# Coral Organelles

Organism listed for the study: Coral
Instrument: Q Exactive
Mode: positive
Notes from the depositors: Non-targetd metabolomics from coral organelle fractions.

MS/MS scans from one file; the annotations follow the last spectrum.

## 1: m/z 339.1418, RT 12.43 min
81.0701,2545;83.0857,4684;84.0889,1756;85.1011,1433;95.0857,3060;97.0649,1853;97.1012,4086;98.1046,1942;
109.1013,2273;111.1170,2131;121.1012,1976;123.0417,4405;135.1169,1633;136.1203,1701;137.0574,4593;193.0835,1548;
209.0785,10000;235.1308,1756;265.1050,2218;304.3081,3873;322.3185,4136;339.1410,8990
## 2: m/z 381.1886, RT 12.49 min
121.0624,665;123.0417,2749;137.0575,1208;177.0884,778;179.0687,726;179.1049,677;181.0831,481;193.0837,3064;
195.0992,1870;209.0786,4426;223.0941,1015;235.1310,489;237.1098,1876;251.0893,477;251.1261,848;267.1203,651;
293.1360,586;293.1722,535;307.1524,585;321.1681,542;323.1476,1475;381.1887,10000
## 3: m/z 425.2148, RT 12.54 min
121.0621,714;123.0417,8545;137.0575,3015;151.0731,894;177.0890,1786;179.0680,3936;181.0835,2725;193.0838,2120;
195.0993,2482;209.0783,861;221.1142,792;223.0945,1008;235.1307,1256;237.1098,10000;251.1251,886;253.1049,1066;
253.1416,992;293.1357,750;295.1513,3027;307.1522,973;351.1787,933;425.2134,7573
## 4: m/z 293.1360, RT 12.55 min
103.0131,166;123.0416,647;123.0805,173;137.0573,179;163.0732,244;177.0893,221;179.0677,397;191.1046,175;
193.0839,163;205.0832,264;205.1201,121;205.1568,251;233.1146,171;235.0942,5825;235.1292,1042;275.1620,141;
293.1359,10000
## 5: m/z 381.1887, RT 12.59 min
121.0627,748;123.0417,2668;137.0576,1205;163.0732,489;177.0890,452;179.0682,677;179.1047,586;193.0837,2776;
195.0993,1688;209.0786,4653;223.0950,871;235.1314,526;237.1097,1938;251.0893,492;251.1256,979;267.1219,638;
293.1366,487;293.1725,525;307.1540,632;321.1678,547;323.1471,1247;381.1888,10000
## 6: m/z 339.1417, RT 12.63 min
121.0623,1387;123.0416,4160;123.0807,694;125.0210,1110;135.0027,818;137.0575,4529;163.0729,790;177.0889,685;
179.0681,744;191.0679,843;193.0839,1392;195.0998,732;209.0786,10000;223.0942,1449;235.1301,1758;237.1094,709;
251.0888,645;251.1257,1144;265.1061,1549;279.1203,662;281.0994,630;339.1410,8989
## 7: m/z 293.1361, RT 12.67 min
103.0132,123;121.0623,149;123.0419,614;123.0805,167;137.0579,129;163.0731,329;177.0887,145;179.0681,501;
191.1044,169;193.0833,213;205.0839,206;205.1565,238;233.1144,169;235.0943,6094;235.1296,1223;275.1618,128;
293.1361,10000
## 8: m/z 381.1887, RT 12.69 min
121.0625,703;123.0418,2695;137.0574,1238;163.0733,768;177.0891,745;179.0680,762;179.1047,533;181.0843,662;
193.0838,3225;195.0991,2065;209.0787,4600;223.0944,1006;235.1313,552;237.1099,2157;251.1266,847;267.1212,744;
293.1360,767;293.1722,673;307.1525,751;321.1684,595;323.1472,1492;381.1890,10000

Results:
1 (339.1418): Ion C15H24NaO7+, likely [M+Na]+ of C15H24O7; structure open. Confidence 0.95.
2 (381.1886): Ion C18H30NaO7+, likely [M+Na]+ of C18H30O7; structure open. Confidence 0.96.
3 (425.2148): Ion C20H34NaO8+, likely [M+Na]+ of C20H34O8; structure open. Confidence 0.93.
4 (293.1360): Assigned ions: 235.0942 C11H16NaO4+, 205.1568 C12H22NaO+, 205.0832 C10H14NaO3+, 163.0732 C8H12NaO2+. Ion C14H22NaO5+, likely [M+Na]+ of C14H22O5; structure open. Confidence 0.98.
5 (381.1887): Fragment formulas: 323.1471 C15H24NaO6+, 251.1256 C12H20NaO4+, 223.0950 C10H16NaO4+, 209.0786 C9H14NaO4+, 195.0993 C9H16NaO3+, 121.0627 C6H10NaO+. Ion C18H30NaO7+, likely [M+Na]+ of C18H30O7; structure open. Confidence 0.96.
6 (339.1417): Fragment formulas: 235.1301 C12H20NaO3+, 209.0786 C9H14NaO4+. Ion C15H24NaO7+, likely [M+Na]+ of C15H24O7; structure open. Confidence 0.90.
7 (293.1361): Ion C14H22NaO5+, likely [M+Na]+ of C14H22O5; structure open.
8 (381.1887): Ion C18H30NaO7+, likely [M+Na]+ of C18H30O7; structure open. Confidence 0.96.
